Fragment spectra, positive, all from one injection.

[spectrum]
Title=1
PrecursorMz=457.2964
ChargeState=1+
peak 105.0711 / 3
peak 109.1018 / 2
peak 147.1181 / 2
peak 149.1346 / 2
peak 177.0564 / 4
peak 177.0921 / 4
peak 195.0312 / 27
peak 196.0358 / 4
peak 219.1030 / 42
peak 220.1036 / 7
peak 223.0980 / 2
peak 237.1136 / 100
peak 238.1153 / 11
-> Ion formula C28H41O5+; adduct and structure open. Elutes at 477 s.
Peaks:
  m/z 177.0564 C10H9O3+
  m/z 219.1030 C13H15O3+
  m/z 237.1136 C13H17O4+

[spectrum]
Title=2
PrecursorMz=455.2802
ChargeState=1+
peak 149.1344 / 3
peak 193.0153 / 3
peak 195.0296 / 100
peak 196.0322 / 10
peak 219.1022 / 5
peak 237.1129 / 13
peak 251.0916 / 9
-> Ion formula C28H39O5+; adduct and structure open. Elutes at 495 s.
Peaks:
  m/z 195.0296 C9H7O5+
  m/z 219.1022 C13H15O3+
  m/z 237.1129 C13H17O4+
  m/z 251.0916 C13H15O5+

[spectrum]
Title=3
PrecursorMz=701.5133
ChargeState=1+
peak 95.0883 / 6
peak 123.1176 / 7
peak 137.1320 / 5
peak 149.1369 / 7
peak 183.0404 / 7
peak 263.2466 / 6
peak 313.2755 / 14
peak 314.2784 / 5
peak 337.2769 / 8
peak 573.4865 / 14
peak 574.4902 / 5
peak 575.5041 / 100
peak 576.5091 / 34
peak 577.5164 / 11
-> Ion formula C39H74O8P+; adduct and structure open. This ion alone may not settle the call. Elutes at 532 s.
Peaks:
  m/z 123.1176 C9H15+
  m/z 313.2755 C19H37O3+
  m/z 337.2769 C21H37O3+
  m/z 575.5041 C37H67O4+

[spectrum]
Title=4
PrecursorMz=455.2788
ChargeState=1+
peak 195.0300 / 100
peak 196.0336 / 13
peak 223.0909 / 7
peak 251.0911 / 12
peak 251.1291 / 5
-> Ion formula C28H39O5+; adduct and structure open. Class: Prenol lipids. Elutes at 533 s.
Peaks:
  m/z 195.0300 C9H7O5+
  m/z 251.1291 C14H19O4+

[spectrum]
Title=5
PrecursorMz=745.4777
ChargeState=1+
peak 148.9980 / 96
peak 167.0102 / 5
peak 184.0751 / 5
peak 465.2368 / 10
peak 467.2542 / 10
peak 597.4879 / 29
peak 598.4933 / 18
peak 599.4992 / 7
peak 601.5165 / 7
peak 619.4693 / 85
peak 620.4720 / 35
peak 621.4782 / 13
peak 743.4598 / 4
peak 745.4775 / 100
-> Ion C41H71NaO8P+, likely [M+Na]+ of C41H71O8P; structure open. Elutes at 620 s.
Ranked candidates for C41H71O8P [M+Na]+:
  CCC=CCC=CCC=CCCCCCCCC(=O)OC(COC(=O)CCCCCCCC=CCC=CCCCCC)COP(=O)(O)OCC 0.30
  other 0.70
Peaks:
  m/z 148.9980 C2H7NaO4P+
  m/z 467.2542 C23H41NaO6P+
  m/z 745.4775 C41H71NaO8P+ (precursor)

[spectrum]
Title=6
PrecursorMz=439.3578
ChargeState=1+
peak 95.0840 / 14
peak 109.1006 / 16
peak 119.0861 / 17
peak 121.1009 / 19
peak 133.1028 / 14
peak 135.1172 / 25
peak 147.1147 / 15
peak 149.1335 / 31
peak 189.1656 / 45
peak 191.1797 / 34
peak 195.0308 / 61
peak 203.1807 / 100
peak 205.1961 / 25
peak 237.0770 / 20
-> Ion formula C30H47O2+; adduct and structure open. Elutes at 503 s.
Ranked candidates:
  Oleanolic acid, CC1(C)CCC2(C(=O)O)CCC3(C)C(=CCC4C5(C)CCC(O)C(C)(C)C5CCC43C)C2C1 as [M+H-H2O]+ 0.10
  Ursolic acid (Malol), CC1CC(C(=O)O)C2CCC3(C)C(=CCC4C5(C)CCC(O)C(C)(C)C5CCC43C)C2C1C as [M+H-H2O]+ 0.09
  CC1(C)CCC2(C(=O)O)CCC3(C)C(=CCC4C5(C)CC=CC(C)(C)C5CCC43C)C2C1 as [M+H]+ 0.04
  CC1CCC2(C(=O)O)CCC3(C)C(=CCC4C5(C)CC=CC(C)(C)C5CCC43C)C2C1C as [M+H]+ 0.03
  other 0.74
Peaks:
  m/z 119.0861 C9H11+
  m/z 121.1009 C9H13+
  m/z 133.1028 C10H13+
  m/z 135.1172 C10H15+
  m/z 149.1335 C11H17+
  m/z 189.1656 C14H21+
  m/z 191.1797 C14H23+
  m/z 203.1807 C15H23+
  m/z 205.1961 C15H25+

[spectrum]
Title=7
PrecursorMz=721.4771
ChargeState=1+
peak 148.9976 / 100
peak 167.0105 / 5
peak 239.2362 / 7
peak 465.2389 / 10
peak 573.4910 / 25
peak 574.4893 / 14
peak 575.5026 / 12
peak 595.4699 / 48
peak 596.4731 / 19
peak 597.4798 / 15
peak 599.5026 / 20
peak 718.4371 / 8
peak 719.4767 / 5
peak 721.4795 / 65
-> Ion C39H71NaO8P+, likely [M+Na]+ of C39H71O8P; structure open. Elutes at 781 s.
Ranked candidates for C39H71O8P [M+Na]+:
  CCC=CCC=CCC=CCCCCCCCC(=O)OC(COC(=O)CCCCCCCCCCCCCCC)COP(=O)(O)OCC 0.30
  CCC=CCC=CCC=CCCCCCCCC(=O)OCC(COP(=O)(O)OCC)OC(=O)CCCCCCCCCCCCCCC (in silico) 0.06
  CCCCC=CCCCCCCCC(=O)OCC(COP(=O)(O)OCC)OC(=O)CCCCCCCCCC=CCC=CCCCCC 0.05
  other 0.59
Peaks:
  m/z 148.9976 C2H7NaO4P+
  m/z 465.2389 C23H39NaO6P+
  m/z 575.5026 C35H68NaO4+
  m/z 599.5026 C37H68NaO4+

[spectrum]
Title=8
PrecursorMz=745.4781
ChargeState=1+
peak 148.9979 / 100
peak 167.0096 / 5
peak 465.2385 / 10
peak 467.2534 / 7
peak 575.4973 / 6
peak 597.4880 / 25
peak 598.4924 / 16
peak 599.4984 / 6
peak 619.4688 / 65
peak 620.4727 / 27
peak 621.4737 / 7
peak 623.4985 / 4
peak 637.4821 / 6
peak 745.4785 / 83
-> Ion C41H71NaO8P+, likely [M+Na]+ of C41H71O8P; structure open. Elutes at 649 s.
Ranked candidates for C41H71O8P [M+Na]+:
  CCC=CCC=CCC=CCCCCCCCC(=O)OC(COC(=O)CCCCCCCC=CCC=CCCCCC)COP(=O)(O)OCC 0.30
  other 0.70
Peaks:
  m/z 148.9979 C2H7NaO4P+
  m/z 167.0096 C2H9NaO5P+
  m/z 465.2385 C23H39NaO6P+
  m/z 467.2534 C23H41NaO6P+
  m/z 637.4821 C39H66NaO5+
  m/z 745.4785 C41H71NaO8P+ (precursor)

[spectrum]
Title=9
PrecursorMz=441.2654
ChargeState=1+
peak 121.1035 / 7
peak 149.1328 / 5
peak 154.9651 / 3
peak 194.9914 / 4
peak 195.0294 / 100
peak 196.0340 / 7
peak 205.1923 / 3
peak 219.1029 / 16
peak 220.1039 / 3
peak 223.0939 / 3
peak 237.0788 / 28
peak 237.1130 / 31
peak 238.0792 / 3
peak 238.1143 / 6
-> Ion C27H37O5+, likely [M+H]+ of C27H36O5; structure open. Elutes at 514 s.
Ranked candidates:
  CC(C)CC1c2c(O)c(C=O)c(O)c(C=O)c2OC23CCC1(C)C2C1C(CC3C)C1(C)C as [M+H]+ 0.17
  CCCC1c2c(O)c(C=O)c(O)c(C=O)c2OC2(C)CCC3C(C=C(C)CCC12)C3(C)C as [M+H]+ 0.16
  CC(C)CC(c1c(O)c(C=O)c(O)c(C=O)c1O)C1CCC(C)(O)C2C1CCC1C2C1(C)C as [M+H-H2O]+ 0.06
  C=C1CCC2C(C3C1CCC3(C)Cc1c(O)c(C=O)c(O)c(C(=O)CCC)c1O)C2(C)C as [M+H]+ 0.03
  other 0.58
Peaks:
  m/z 149.1328 C11H17+
  m/z 195.0294 C9H7O5+
  m/z 219.1029 C13H15O3+
  m/z 237.1130 C13H17O4+

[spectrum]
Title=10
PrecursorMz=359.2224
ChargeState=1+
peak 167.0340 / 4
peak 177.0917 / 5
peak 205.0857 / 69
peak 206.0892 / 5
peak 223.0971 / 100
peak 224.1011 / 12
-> Ion formula C22H31O4+; adduct and structure open. Elutes at 447 s.
Peaks:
  m/z 167.0340 C8H7O4+
  m/z 177.0917 C11H13O2+
  m/z 223.0971 C12H15O4+

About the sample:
Source given for the study: food metagenome
MS platform: maXis
Material: strawberry guava
Method: dilution 1x
Dataset: GFOP - subsets - Qemistree
